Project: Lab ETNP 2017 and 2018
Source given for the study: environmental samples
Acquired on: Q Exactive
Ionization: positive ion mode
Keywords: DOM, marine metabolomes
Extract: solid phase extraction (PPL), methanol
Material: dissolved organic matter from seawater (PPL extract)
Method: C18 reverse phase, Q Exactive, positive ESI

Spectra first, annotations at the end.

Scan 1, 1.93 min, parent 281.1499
Top (70-100%) at m/z 281.1511 [C14H21N2O4+ (precursor)].
Mid (10-30%) at m/z 245.1289 [C14H17N2O2+ loss of 2 H2O], 263.1393 [C14H19N2O3+ loss of H2O].
Low (0-10%) at m/z 203.1065 [C13H15O2+ loss of CH6N2O2], 220.0602, 221.0640, 221.1294 [C12H17N2O2+ loss of C2H4O2], 235.1466, 236.0912 [C12H14NO4+ loss of C2H7N], 237.1236 [C12H17N2O3+ loss of C2H4O], 263.1033, 264.0878.
Scan 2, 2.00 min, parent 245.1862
Top (70-100%) at m/z 100.1121 [C6H14N+], 245.1863 [C12H25N2O3+ (precursor)].
Mid (10-30%) at m/z 209.1649 [C12H21N2O+ loss of 2 H2O], 227.1754 [C12H23N2O2+ loss of H2O].
Low (0-10%) at m/z 83.0857 [C6H11+], 117.1387 [C6H17N2+].
Scan 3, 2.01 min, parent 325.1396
Top (70-100%) at m/z 325.1410 [C15H21N2O6+ (precursor)].
High (30-70%) at m/z 307.1291 [C15H19N2O5+ loss of H2O].
Mid (10-30%) at m/z 289.1177 [C15H17N2O4+ loss of 2 H2O], 307.0920, 308.1133 [C15H18NO6+ loss of NH3].
Low (0-10%) at m/z 110.0602 [C6H8NO+], 124.0762 [C7H10NO+], 131.0860 [C10H11+], 137.0597 [C8H9O2+], 138.0910 [C8H12NO+], 159.1171 [C12H15+], 161.0962 [C11H13O+], 168.0658 [C8H10NO3+], 173.0974, 175.1133, 176.0702 [C10H10NO2+], 190.0864 [C11H12NO2+], 190.1227 [C12H16NO+], 201.0912 [C13H13O2+], 205.0862 [C12H13O3+], 208.1342 [C12H18NO2+], 218.1181 [C13H16NO2+], 219.1017 [C13H15O3+], 237.0872 [C11H13N2O4+ loss of C4H8O2], 261.1239 [C14H17N2O3+ loss of CH2O2 + H2O], 262.1078 [C14H16NO4+ loss of CH5NO2], 263.1053, 263.1407, 265.1169, 279.0909, 279.1332 [C14H19N2O4+ loss of CH2O2], 280.1212, 284.1143, 289.0811, 290.1026 [C15H16NO5+ loss of H2O + NH3], 307.1643.
Scan 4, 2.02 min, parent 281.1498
Top (70-100%) at m/z 281.1499 [C14H21N2O4+ (precursor)].
Mid (10-30%) at m/z 245.1288 [C14H17N2O2+ loss of 2 H2O], 263.1393 [C14H19N2O3+ loss of H2O].
Low (0-10%) at m/z 263.1053, 264.1237 [C14H18NO4+ loss of NH3].
Scan 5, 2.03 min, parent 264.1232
Top (70-100%) at m/z 264.1236 [C14H18NO4+ (precursor)].
Low (0-10%) at m/z 95.0488 [C6H7O+], 98.0601 [C5H8NO+], 110.0600 [C6H8NO+], 111.0440 [C6H7O2+], 125.0599 [C7H9O2+], 126.0551 [C6H8NO2+], 128.0708 [C6H10NO2+], 134.0964 [C9H12N+], 135.0440 [C8H7O2+], 140.0709 [C7H10NO2+], 148.1119 [C10H14N+], 150.0915 [C9H12NO+], 150.1281 [C10H16N+], 152.0710 [C8H10NO2+], 160.1120 [C11H14N+], 170.0817 [C8H12NO3+ loss of C6H6O], 174.1288, 178.0858 [C10H12NO2+ loss of C4H6O2], 190.0868 [C11H12NO2+ loss of C3H6O2], 196.0974 [C10H14NO3+ loss of C4H4O], 200.1070 [C13H14NO+ loss of CH2O2 + H2O], 202.1225 [C13H16NO+ loss of CH2O3], 204.1016 [C12H14NO2+ loss of C2H4O2], 214.1075 [C10H16NO4+ loss of C4H2], 218.1175 [C13H16NO2+ loss of CH2O2], 220.1339 [C13H18NO2+ loss of CO2], 222.1119 [C12H16NO3+ loss of C2H2O], 228.1009, 228.1377, 231.1136, 232.1186, 236.1287 [C13H18NO3+ loss of CO], 246.0892 [C14H14O4+•], 246.1125 [C14H16NO3+ loss of H2O], 246.1373.
Scan 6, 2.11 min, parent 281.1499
Top (70-100%) at m/z 281.1499 [C14H21N2O4+ (precursor)].
Mid (10-30%) at m/z 245.1289 [C14H17N2O2+ loss of 2 H2O], 263.1393 [C14H19N2O3+ loss of H2O].
Low (0-10%) at m/z 263.1046, 264.1231 [C14H18NO4+ loss of NH3].
Scan 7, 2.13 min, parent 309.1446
Top (70-100%) at m/z 309.1462 [C15H21N2O5+ (precursor)].
Mid (10-30%) at m/z 124.1123 [C8H14N+], 291.0979, 291.1341 [C15H19N2O4+ loss of H2O].
Low (0-10%) at m/z 109.0649 [C7H9O+], 124.0764 [C7H10NO+], 140.0711 [C7H10NO2+], 148.0759 [C9H10NO+], 152.0702 [C8H10NO2+], 163.0748 [C10H11O2+], 163.0867 [C9H11N2O+], 168.0657 [C8H10NO3+], 175.1120 [C12H15O+], 184.1340 [C10H18NO2+], 189.0906 [C12H13O2+], 206.1173 [C12H16NO2+], 219.1141, 220.0969 [C12H14NO3+ loss of C3H7NO2], 232.1179 [C10H18NO5+ loss of C5H3N], 245.1295 [C14H17N2O2+ loss of CH2O2 + H2O], 246.0770 [C13H12NO4+ loss of C2H9NO], 247.1453, 248.1267, 249.0875 [C12H13N2O4+ loss of C3H8O], 249.1252, 263.1029 [C13H15N2O4+ loss of C2H6O], 263.1395 [C14H19N2O3+ loss of CH2O2], 264.1226 [C14H18NO4+ loss of CH3NO], 265.1190 [C13H17N2O4+ loss of C2H4O], 265.1563, 268.1188 [C13H18NO5+ loss of C2H3N], 273.1220, 274.1077 [C15H16NO4+ loss of H2O + NH3], 291.1695, 292.0813, 292.1150.
Scan 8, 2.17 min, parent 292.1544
Top (70-100%) at m/z 292.1555 [C16H22NO4+ (precursor)].
Low (0-10%) at m/z 79.9719, 89.8645, 96.0805 [C6H10N+], 107.0861 [C8H11+], 110.0965 [C7H12N+], 111.0443 [C6H7O2+], 126.0554 [C6H8NO2+], 136.0755 [C8H10NO+], 138.0553 [C7H8NO2+], 144.0794, 174.1274 [C12H16N+], 176.1084, 190.1229 [C12H16NO+], 201.9913, 204.1017 [C12H14NO2+ loss of C4H8O2], 228.1381 [C15H18NO+ loss of CH2O2 + H2O], 230.1191, 230.1549 [C15H20NO+ loss of CH2O3], 246.1504, 247.1088, 247.1453, 248.1709, 274.0780, 274.1093, 274.1446 [C16H20NO3+ loss of H2O], 274.1797, 275.1048, 275.1392.

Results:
1 (281.1499): Ion formula C14H21N2O4+; adduct and structure open.
Ranked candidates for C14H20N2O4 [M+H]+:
- NCCCC(NC(Cc1ccccc1)C(=O)O)C(=O)O (0.16)
- 2,5-bis(propylamino)terephthalic acid, CCCNc1cc(C(=O)O)c(NCCC)cc1C(=O)O (0.09)
- other (0.75)
2 (245.1862): Ion C12H25N2O3+, likely [M+H]+ of C12H24N2O3; structure open. Confidence 0.99.
Ranked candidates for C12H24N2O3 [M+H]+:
- 6-(6-aminohexylamino)-6-oxohexanoic acid, NCCCCCCNC(=O)CCCCC(=O)O (in silico) (0.22)
- other (0.78)
3 (325.1396): Ion formula C15H21N2O6+; adduct and structure open.
4 (281.1498): Ion formula C14H21N2O4+; adduct and structure open.
Ranked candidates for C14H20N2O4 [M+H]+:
- NCCCC(NC(Cc1ccccc1)C(=O)O)C(=O)O (0.16)
- 2,5-bis(propylamino)terephthalic acid, CCCNc1cc(C(=O)O)c(NCCC)cc1C(=O)O (0.09)
- other (0.75)
5 (264.1232): Ion formula C14H18NO4+; adduct and structure open. Confidence 0.99.
6 (281.1499): Ion formula C14H21N2O4+; adduct and structure open.
Ranked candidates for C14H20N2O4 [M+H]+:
- NCCCC(NC(Cc1ccccc1)C(=O)O)C(=O)O (0.16)
- 2,5-bis(propylamino)terephthalic acid, CCCNc1cc(C(=O)O)c(NCCC)cc1C(=O)O (0.09)
- other (0.75)
7 (309.1446): Ion formula C15H21N2O5+; adduct and structure open. Confidence 0.98.
8 (292.1544): Ion formula C16H22NO4+; adduct and structure open. Confidence 0.93.
